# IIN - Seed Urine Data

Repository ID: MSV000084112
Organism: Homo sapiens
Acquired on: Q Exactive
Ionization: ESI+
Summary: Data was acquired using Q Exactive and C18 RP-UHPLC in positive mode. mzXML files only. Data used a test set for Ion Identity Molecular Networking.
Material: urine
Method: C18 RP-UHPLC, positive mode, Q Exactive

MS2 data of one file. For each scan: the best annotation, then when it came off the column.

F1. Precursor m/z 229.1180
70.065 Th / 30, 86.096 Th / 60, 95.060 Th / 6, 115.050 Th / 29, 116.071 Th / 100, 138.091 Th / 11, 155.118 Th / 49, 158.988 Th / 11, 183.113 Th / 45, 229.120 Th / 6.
Ion C10H17N2O4+, likely [M+H]+ of C10H16N2O4; structure open. Likely class: Carboxylic acids and derivatives. tR 1.0 min.
Peaks: 70.065: C4H8N+ (C6H9NO4 lost); 86.096: C5H12N+ (C5H5NO4 lost); 95.060: C5H7N2+ (C5H10O4 lost); 115.050: C4H7N2O2+ (C6H10O2 lost); 116.071: C5H10NO2+ (C5H7NO2 lost); 138.091: C8H12NO+ (C2H5NO3 lost); 155.118: C8H15N2O+ (C2H2O3 lost); 183.113: C9H15N2O2+ (CH2O2 lost); 229.120: C10H17N2O4+ precursor

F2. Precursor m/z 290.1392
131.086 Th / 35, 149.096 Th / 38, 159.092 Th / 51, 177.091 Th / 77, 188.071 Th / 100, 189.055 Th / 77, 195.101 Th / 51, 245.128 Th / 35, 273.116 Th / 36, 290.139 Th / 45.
The ion is C16H20NO4+. tR 2.9 min.
Peaks: 131.086: C10H11+ (C6H9NO4 lost); 149.096: C10H13O+ (C6H7NO3 lost); 177.091: C11H13O2+ (C5H7NO2 lost); 188.071: C11H10NO2+ (C5H10O2 lost); 189.055: C11H9O3+ (C5H11NO lost); 195.101: C11H15O3+ (C5H5NO lost); 290.139: C16H20NO4+ precursor

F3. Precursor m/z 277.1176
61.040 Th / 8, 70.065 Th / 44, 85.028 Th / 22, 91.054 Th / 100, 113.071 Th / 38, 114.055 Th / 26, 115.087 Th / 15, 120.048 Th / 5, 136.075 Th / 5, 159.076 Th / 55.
The ion is C14H17N2O4+. Likely class: Carboxylic acids and derivatives. tR 2.1 min.
Peaks: 70.065: C4H8N+; 85.028: C4H5O2+ (C10H12N2O2 lost); 91.054: C7H7+ (C7H10N2O4 lost); 113.071: C5H9N2O+ (C9H8O3 lost); 114.055: C5H8NO2+ (C9H9NO2 lost); 115.087: C5H11N2O+ (C9H6O3 lost); 136.075: C8H10NO+ (C6H7NO3 lost); 159.076: C6H11N2O3+ (C8H6O lost)

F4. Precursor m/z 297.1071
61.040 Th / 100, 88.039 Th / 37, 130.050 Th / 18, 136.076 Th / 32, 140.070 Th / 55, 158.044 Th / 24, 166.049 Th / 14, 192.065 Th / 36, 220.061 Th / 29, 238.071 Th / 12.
Ion C13H17N2O6+, likely [M+H]+ of C13H16N2O6; structure open. Likely class: Carboxylic acids and derivatives. tR 2.0 min.
Peaks: 88.039: C3H6NO2+; 130.050: C5H8NO3+ (C8H9NO3 lost); 136.076: C8H10NO+ (C5H7NO5 lost); 140.070: C7H10NO2+ (C6H7NO4 lost); 158.044: C6H8NO4+ (C7H9NO2 lost); 166.049: C8H8NO3+ (C5H9NO3 lost); 192.065: C10H10NO3+ (C3H7NO3 lost); 220.061: C11H10NO4+ (C2H7NO2 lost); 238.071: C11H12NO5+ (C2H5NO lost)

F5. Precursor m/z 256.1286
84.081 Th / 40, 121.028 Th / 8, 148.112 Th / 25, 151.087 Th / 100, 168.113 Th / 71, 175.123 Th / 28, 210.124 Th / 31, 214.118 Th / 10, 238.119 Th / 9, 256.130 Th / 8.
Ion C11H18N3O4+, likely [M+H]+ of C11H17N3O4; structure open. tR 0.8 min.
Peaks: 84.081: C5H10N+ (C6H8N2O4 lost); 121.028: C7H5O2+ (C4H13N3O2 lost); 148.112: C10H14N+ (CH4N2O4 lost); 151.087: C8H11N2O+ (C3H7NO3 lost); 168.113: C8H14N3O+ (C3H4O3 lost); 210.124: C10H16N3O2+ (CH2O2 lost); 214.118: C9H16N3O3+ (C2H2O lost); 238.119: C11H16N3O3+ (H2O lost); 256.130: C11H18N3O4+ precursor
Ranked candidates for C11H17N3O4 [M+H]+: 21% CC(=O)NC(CCCCNC(=O)CC#N)C(=O)O (in silico); 79% none of these

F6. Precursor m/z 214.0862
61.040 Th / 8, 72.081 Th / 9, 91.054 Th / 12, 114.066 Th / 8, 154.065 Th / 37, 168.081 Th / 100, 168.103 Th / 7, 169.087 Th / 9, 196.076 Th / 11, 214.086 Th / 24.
The ion is C13H12NO2+. tR 1.7 min.
Peaks: 91.054: C7H7+ (C6H5NO2 lost); 154.065: C11H8N+ (C2H4O2 lost); 168.081: C12H10N+ (CH2O2 lost); 196.076: C13H10NO+ (H2O lost); 214.086: C13H12NO2+ precursor

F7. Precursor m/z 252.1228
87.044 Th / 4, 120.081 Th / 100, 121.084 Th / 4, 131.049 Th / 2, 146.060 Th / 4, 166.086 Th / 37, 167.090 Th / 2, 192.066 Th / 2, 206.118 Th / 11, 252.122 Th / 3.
Ion C13H18NO4+, likely [M+H]+ of C13H17NO4; structure open. Likely class: Carboxylic acids and derivatives. tR 2.6 min.
Peaks: 87.044: C4H7O2+ (C9H11NO2 lost); 120.081: C8H10N+ (C5H8O4 lost); 166.086: C9H12NO2+ (C4H6O2 lost); 206.118: C12H16NO2+ (CH2O2 lost); 252.122: C13H18NO4+ precursor

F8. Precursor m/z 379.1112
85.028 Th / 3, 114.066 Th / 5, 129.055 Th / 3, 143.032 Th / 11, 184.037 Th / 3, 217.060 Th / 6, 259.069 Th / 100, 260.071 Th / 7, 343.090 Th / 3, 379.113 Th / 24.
Ion C15H20N2NaO8+, likely [M+Na]+ of C15H20N2O8; structure open. tR 0.6 min.
Peaks: 143.032: C4H8NaO4+; 259.069: C11H12N2NaO4+ (C4H8O4 lost); 379.113: C15H20N2NaO8+ precursor

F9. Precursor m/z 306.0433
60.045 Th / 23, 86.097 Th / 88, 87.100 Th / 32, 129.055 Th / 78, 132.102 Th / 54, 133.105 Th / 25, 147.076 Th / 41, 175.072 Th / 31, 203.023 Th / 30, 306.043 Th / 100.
Ion C9H17NNaO5S2+, likely [M+Na]+ of C9H17NO5S2; structure open. Likely class: Carboxylic acids and derivatives. Another ion of the same compound would help confirm this. tR 0.7 min.
Peaks: 60.045: C2H6NO+; 86.097: C5H12N+; 129.055: C6H9O3+ (C3H8NNaO2S2 lost); 132.102: C6H14NO2+ (C3H3NaO3S2 lost); 306.043: C9H17NNaO5S2+ precursor

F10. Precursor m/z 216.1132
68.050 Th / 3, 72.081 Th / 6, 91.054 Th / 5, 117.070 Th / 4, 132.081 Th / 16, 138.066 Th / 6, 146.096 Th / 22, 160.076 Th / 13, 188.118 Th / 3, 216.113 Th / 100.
Ion C12H14N3O+, likely [M+H]+ of C12H13N3O; structure open. tR 2.9 min.
Peaks: 68.050: C4H6N+ (C8H8N2O lost); 72.081: C4H10N+ (C8H4N2O lost); 91.054: C7H7+ (C5H7N3O lost); 117.070: C9H9+ (C3H5N3O lost); 132.081: C9H10N+ (C3H4N2O lost); 138.066: C6H8N3O+ (C6H6 lost); 146.096: C10H12N+ (C2H2N2O lost); 160.076: C10H10NO+ (C2H4N2 lost); 188.118: C11H14N3+ (CO lost); 216.113: C12H14N3O+ precursor

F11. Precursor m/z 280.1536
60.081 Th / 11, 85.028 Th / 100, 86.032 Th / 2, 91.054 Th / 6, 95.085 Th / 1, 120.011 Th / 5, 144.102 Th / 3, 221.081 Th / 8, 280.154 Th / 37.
Phenylacetyl-carnitine, C15H22NO4, [M]+, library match (level 2). SMILES c1cccc(CC(=O)OC(CC(=O)O)C[N+](C)(C)C)c1 Stereochemistry is not determined. tR 2.2 min.
Peaks: 60.081: C3H10N+ protonated trimethylamine; 85.028: C4H5O2+ acylcarnitine marker; 91.054: C7H7+ benzyl/tropylium; 144.102: C7H14NO2+ (C8H8O2 lost); 221.081: C12H13O4+ from *CC(CC(=O)O)OC(=O)Cc1ccccc1; 280.154: C15H22NO4+ precursor

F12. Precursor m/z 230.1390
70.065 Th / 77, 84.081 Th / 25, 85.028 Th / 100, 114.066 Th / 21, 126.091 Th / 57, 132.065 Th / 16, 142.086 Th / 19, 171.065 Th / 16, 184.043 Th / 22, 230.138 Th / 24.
[M+H]+ of CAR 4:1, C11H19NO4 (rule-based lipid annotation). The chain is known only by its carbons and double bonds. tR 0.5 min.
Peaks: 70.065: C4H8N+ (C7H12O4 lost); 84.081: C5H10N+ (C6H10O4 lost); 85.028: C4H5O2+ (C7H15NO2 lost); 126.091: C7H12NO+ (C4H8O3 lost); 132.065: C5H10NO3+ (C6H10O lost); 142.086: C7H12NO2+ (C4H8O2 lost); 171.065: C8H11O4+ (C3H9N lost); 230.138: C11H20NO4+ precursor

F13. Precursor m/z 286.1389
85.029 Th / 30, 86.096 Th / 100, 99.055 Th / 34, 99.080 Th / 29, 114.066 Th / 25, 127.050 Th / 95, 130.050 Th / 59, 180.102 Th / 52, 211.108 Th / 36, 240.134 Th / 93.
The ion is C12H20N3O5+. Likely class: Carboxylic acids and derivatives. tR 1.0 min.
Peaks: 85.029: C4H5O2+; 86.096: C5H12N+; 99.055: C4H7N2O+ (C8H13NO4 lost); 99.080: C6H11O+ (C6H9N3O4 lost); 114.066: C4H8N3O+ (C8H12O4 lost); 127.050: C5H7N2O2+ (C7H13NO3 lost); 130.050: C5H8NO3+ (C7H12N2O2 lost); 180.102: C10H14NO2+ (C2H6N2O3 lost); 211.108: C10H15N2O3+ (C2H5NO2 lost); 240.134: C11H18N3O3+ (CH2O2 lost)

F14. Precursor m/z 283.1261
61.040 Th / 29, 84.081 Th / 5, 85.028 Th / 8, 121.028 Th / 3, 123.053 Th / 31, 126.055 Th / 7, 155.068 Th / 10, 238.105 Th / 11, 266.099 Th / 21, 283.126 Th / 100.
Ion C11H20N2NaO5+, likely [M+Na]+ of C11H20N2O5; structure open. Likely class: Carboxylic acids and derivatives. tR 2.2 min.
Peaks: 84.081: C5H10N+ (C6H10NNaO5 lost); 85.028: C4H5O2+ (C7H15N2NaO3 lost); 121.028: C7H5O2+ (C4H15N2NaO3 lost); 123.053: C4H8N2NaO+ (C7H12O4 lost); 126.055: C6H8NO2+ (C5H12NNaO3 lost); 155.068: C6H12NaO3+ (C5H8N2O2 lost); 238.105: C10H17NNaO4+ (CH3NO lost); 266.099: C11H17NNaO5+ (NH3 lost); 283.126: C11H20N2NaO5+ precursor
Ranked candidates for C11H20N2O5 [M+Na]+: 9% NC(=O)CCC(NC(=O)CCCCCO)C(=O)O (in silico); 4% 5-amino-2-[(2-butoxyacetyl)amino]-5-oxopentanoic acid, CCCCOCC(=O)NC(CCC(N)=O)C(=O)O; 87% none of these

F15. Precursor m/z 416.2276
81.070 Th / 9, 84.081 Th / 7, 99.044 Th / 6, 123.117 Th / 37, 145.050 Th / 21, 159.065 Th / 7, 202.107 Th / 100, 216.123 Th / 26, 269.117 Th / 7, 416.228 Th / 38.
Ion C20H34NO8+, likely [M+H]+ of C20H33NO8; structure open. tR 2.6 min.
Peaks: 81.070: C6H9+; 84.081: C5H10N+; 99.044: C5H7O2+; 123.117: C9H15+; 145.050: C6H9O4+; 159.065: C7H11O4+; 202.107: C9H16NO4+; 216.123: C10H18NO4+; 269.117: C17H17O3+ (C3H17NO5 lost); 416.228: C20H34NO8+ precursor

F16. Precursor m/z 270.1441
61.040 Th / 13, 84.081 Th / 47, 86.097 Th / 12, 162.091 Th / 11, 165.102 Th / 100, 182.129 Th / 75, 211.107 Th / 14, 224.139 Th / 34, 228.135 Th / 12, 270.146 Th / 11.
Ion formula probably C12H20N3O4+. tR 2.0 min.
Peaks: 84.081: C5H10N+ (C7H10N2O4 lost); 86.097: C5H12N+ (C7H8N2O4 lost); 162.091: C10H12NO+ (C2H8N2O3 lost); 165.102: C9H13N2O+ (C3H7NO3 lost); 182.129: C9H16N3O+ (C3H4O3 lost); 211.107: C10H15N2O3+ (C2H5NO lost); 224.139: C11H18N3O2+ (CH2O2 lost); 228.135: C10H18N3O3+ (C2H2O lost); 270.146: C12H20N3O4+ precursor

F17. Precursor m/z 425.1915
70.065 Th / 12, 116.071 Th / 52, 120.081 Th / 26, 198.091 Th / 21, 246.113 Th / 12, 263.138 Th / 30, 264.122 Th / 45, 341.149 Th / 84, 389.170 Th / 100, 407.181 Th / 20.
Ion C20H29N2O8+, likely [M+H]+ of C20H28N2O8; structure open. Likely class: Carboxylic acids and derivatives. tR 2.3 min.
Peaks: 70.065: C4H8N+; 116.071: C5H10NO2+; 120.081: C8H10N+; 198.091: C13H12NO+; 246.113: C14H16NO3+ (C6H13NO5 lost); 263.138: C14H19N2O3+ (C6H10O5 lost); 264.122: C14H18NO4+ (C6H11NO4 lost); 341.149: C19H21N2O4+ (CH8O4 lost); 389.170: C20H25N2O6+ (2 H2O lost); 407.181: C20H27N2O7+ (H2O lost)
Ranked candidates for C20H28N2O8 [M+H]+: 13% O=C(CNC(Cc1ccccc1)C(=O)N1CCCC1C(=O)O)C(O)C(O)C(O)CO (in silico); 4% O=C(O)C1CCCN1C(=O)C(Cc1ccccc1)NCC1(O)OC(CO)C(O)C1O (in silico); 83% none of these

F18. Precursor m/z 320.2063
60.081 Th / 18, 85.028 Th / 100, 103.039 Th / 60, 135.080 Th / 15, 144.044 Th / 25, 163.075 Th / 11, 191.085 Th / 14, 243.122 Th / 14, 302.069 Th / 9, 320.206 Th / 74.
Level 3: CAR 8:0;O2 | C15H29NO6 | [M+H]+. tR 2.4 min.
Peaks: 60.081: C3H10N+; 85.028: C4H5O2+; 103.039: C4H7O3+; 135.080: C9H11O+ (C6H19NO5 lost); 144.044: C9H6NO+ (C6H24O5 lost); 163.075: C10H11O2+ (C5H19NO4 lost); 243.122: C12H19O5+ (C3H11NO lost); 320.206: C15H30NO6+ precursor

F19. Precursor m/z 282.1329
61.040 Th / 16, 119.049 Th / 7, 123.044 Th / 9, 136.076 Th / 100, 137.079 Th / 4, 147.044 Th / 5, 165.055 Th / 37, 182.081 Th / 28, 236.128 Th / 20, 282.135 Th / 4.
Ion C14H20NO5+, likely [M+H]+ of C14H19NO5; structure open. Likely class: Carboxylic acids and derivatives. tR 2.8 min.
Peaks: 119.049: C8H7O+ (C6H13NO4 lost); 123.044: C7H7O2+ (C7H13NO3 lost); 136.076: C8H10NO+ (C6H10O4 lost); 147.044: C9H7O2+ (C5H13NO3 lost); 165.055: C9H9O3+ (C5H11NO2 lost); 182.081: C9H12NO3+ (C5H8O2 lost); 236.128: C13H18NO3+ (CH2O2 lost); 282.135: C14H20NO5+ precursor
Ranked candidates for C14H19NO5 [M+H]+: 11% CC(C)C(O)C(=O)NC(Cc1ccc(O)cc1)C(=O)O (in silico); 89% none of these

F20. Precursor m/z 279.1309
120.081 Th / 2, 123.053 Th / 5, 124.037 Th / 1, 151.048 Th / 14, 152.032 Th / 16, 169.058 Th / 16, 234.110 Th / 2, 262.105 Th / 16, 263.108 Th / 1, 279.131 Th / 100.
Ion C12H20N2NaO4+, likely [M+Na]+ of C12H20N2O4; structure open. Likely class: Carboxylic acids and derivatives. tR 2.6 min.
Peaks: 120.081: C8H10N+ (C4H10NNaO4 lost); 123.053: C4H8N2NaO+ (C8H12O3 lost); 124.037: C4H7NNaO2+ (C8H13NO2 lost); 151.048: C5H8N2NaO2+ (C7H12O2 lost); 152.032: C5H7NNaO3+ (C7H13NO lost); 169.058: C5H10N2NaO3+ (C7H10O lost); 234.110: C11H17NNaO3+ (CH3NO lost); 262.105: C12H17NNaO4+ (NH3 lost); 279.131: C12H20N2NaO4+ precursor
Ranked candidates for C12H20N2O4 [M+Na]+: 12% 5-amino-2-(hept-2-enoylamino)-5-oxopentanoic acid, CCCCC=CC(=O)NC(CCC(N)=O)C(=O)O (in silico); 4% N(2)-[(2E)-3-methylhex-2-enoyl]-glutamine, CCCC(C)=CC(=O)NC(CCC(N)=O)C(=O)O; 84% none of these

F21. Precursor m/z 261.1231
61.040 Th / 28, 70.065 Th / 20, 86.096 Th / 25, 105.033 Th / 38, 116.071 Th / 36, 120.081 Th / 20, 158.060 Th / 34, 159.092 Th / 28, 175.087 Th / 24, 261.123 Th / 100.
The ion is C14H17N2O3+. tR 1.5 min.
Peaks: 70.065: C4H8N+ (C10H9NO3 lost); 86.096: C5H12N+ (C9H5NO3 lost); 105.033: C7H5O+ (C7H12N2O2 lost); 116.071: C5H10NO2+ (C9H7NO lost); 120.081: C8H10N+ (C6H7NO3 lost); 158.060: C10H8NO+ (C4H9NO2 lost); 159.092: C10H11N2+ (C4H6O3 lost); 175.087: C10H11N2O+ (C4H6O2 lost); 261.123: C14H17N2O3+ precursor

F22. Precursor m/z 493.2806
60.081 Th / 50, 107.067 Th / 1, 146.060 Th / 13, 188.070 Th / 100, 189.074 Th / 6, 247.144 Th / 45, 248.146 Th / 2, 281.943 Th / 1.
The ion is C28H37N4O4+. tR 1.2 min.
Peaks: 60.081: C3H10N+; 146.060: C9H8NO+; 188.070: C11H10NO2+; 247.144: C14H19N2O2+
Ranked candidates for C14H19N2O2 [2M+H]+: 30% Hypaphorine, C[N+](C)(C)C(Cc1c[nH]c2ccccc12)C(=O)O; 70% none of these

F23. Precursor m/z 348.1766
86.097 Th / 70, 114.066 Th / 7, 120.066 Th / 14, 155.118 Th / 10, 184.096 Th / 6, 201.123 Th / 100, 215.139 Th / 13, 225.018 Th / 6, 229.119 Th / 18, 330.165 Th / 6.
Ion C14H26N3O7+, likely [M+H]+ of C14H25N3O7; structure open. tR 0.7 min.
Peaks: 86.097: C5H12N+; 114.066: C4H8N3O+; 120.066: C4H10NO3+; 155.118: C8H15N2O+ (C6H11NO6 lost); 184.096: C9H14NO3+ (C5H12N2O4 lost); 201.123: C9H17N2O3+ (C5H9NO4 lost); 215.139: C10H19N2O3+ (C4H7NO4 lost); 229.119: C10H17N2O4+ (C4H9NO3 lost); 330.165: C14H24N3O6+ (H2O lost)

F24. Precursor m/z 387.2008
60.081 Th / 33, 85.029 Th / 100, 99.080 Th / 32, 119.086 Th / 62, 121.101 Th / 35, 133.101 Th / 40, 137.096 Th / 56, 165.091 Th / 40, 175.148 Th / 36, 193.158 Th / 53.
Ion C19H31O8+, likely [M+H]+ of C19H30O8; structure open. tR 2.9 min.
Peaks: 85.029: C4H5O2+; 99.080: C6H11O+; 119.086: C9H11+; 121.101: C9H13+; 133.101: C10H13+; 137.096: C9H13O+; 165.091: C10H13O2+; 175.148: C13H19+; 193.158: C13H21O+ (C6H10O7 lost)

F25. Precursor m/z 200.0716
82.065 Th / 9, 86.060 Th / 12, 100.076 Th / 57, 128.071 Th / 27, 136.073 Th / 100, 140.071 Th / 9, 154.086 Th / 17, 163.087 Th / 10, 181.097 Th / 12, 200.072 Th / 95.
Ion C7H15NNaO2S+, likely [M+Na]+ of C7H15NO2S; structure open. Another ion of the same compound would help confirm this. tR 0.5 min.
Peaks: 82.065: C5H8N+ (C2H7NaO2S lost); 86.060: C4H8NO+ (C3H7NaOS lost); 100.076: C5H10NO+ (C2H5NaOS lost); 128.071: C6H10NO2+ (CH5NaS lost); 136.073: C6H11NNaO+ (CH4OS lost); 200.072: C7H15NNaO2S+ precursor

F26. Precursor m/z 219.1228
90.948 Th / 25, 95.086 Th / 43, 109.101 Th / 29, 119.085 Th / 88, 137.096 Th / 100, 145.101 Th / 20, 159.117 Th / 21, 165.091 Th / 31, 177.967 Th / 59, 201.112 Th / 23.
Ion C10H19O5+, likely [M+H]+ of C10H18O5; structure open. tR 2.7 min.
Peaks: 95.086: C7H11+ (C3H8O5 lost); 109.101: C8H13+ (C2H6O5 lost); 119.085: C9H11+ (CH8O5 lost); 137.096: C9H13O+ (CH6O4 lost); 165.091: C10H13O2+ (3 H2O lost); 201.112: C10H17O4+ (H2O lost)

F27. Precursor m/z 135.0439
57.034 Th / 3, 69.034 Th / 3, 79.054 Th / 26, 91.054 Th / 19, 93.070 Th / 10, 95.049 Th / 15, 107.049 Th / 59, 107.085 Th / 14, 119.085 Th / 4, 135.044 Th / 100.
The ion is C8H7O2+. tR 2.8 min.
Peaks: 69.034: C4H5O+ (C4H2O lost); 79.054: C6H7+ (C2O2 lost); 91.054: C7H7+ (CO2 lost); 107.049: C7H7O+ (CO lost); 135.044: C8H7O2+ precursor

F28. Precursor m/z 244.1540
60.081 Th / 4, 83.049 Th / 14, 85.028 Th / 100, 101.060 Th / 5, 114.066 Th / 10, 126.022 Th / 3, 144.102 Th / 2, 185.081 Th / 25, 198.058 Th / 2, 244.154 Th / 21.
C12H22NO4, seen as [M]+: CAR 5:1. Belongs to acylcarnitine. tR 1.1 min.
Peaks: 60.081: C3H10N+ (C9H12O4 lost); 83.049: C5H7O+ (C7H15NO3 lost); 85.028: C4H5O2+ (C8H17NO2 lost); 101.060: C5H9O2+ (C7H13NO2 lost); 144.102: C7H14NO2+ (C5H8O2 lost); 185.081: C9H13O4+ (C3H9N lost); 244.154: C12H22NO4+ precursor

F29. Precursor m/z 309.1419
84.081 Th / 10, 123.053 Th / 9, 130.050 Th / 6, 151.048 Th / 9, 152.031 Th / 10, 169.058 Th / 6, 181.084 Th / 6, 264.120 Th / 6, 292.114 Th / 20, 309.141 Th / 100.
Ion C13H22N2NaO5+, likely [M+Na]+ of C13H22N2O5; structure open. Likely class: Carboxylic acids and derivatives. tR 0.9 min.
Peaks: 84.081: C5H10N+; 123.053: C4H8N2NaO+ (C9H14O4 lost); 130.050: C5H8NO3+ (C8H14NNaO2 lost); 151.048: C5H8N2NaO2+ (C8H14O3 lost); 152.031: C5H7NNaO3+ (C8H15NO2 lost); 169.058: C5H10N2NaO3+ (C8H12O2 lost); 181.084: C8H14NaO3+ (C5H8N2O2 lost); 264.120: C12H19NNaO4+ (CH3NO lost); 292.114: C13H19NNaO5+ (NH3 lost); 309.141: C13H22N2NaO5+ precursor
